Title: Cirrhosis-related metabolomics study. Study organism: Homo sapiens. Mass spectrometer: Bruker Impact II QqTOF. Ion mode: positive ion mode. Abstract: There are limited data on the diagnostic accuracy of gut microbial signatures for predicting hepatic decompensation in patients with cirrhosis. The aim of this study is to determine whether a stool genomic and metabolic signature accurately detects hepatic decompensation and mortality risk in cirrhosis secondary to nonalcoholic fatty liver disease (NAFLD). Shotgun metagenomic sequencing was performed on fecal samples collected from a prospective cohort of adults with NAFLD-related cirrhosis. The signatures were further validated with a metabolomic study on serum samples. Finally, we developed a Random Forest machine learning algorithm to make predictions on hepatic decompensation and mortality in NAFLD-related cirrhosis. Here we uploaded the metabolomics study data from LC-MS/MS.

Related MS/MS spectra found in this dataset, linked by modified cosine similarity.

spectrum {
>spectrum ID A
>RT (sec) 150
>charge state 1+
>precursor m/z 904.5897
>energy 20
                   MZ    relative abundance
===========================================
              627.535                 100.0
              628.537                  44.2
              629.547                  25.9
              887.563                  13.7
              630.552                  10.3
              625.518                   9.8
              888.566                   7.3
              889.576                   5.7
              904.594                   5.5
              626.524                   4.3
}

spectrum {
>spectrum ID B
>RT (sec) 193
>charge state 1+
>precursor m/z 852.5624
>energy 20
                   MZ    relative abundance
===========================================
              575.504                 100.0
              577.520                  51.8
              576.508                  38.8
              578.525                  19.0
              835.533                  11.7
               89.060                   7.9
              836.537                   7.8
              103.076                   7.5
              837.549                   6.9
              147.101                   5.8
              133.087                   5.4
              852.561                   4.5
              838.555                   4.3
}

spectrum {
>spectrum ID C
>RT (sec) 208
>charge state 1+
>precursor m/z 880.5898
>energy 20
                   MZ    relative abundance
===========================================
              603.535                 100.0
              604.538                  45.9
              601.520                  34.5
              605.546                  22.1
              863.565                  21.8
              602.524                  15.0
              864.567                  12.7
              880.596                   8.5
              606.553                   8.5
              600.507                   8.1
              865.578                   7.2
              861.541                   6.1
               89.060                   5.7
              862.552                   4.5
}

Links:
A - C: 24.000 (+C2)
C - B: 28.027 (+C2H4)

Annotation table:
C: [M+NH4]+ of PI 36:2, C45H83O13P (rule-based lipid annotation). Sum composition; the individual chains are not resolved.
A: phosphatidylinositol; PI 38:4; C47H83O13P; [M+NH4]+. Sum composition; the individual chains are not resolved.
B: Lipid: PI 34:2 (C43H79O13P, [M+NH4]+).
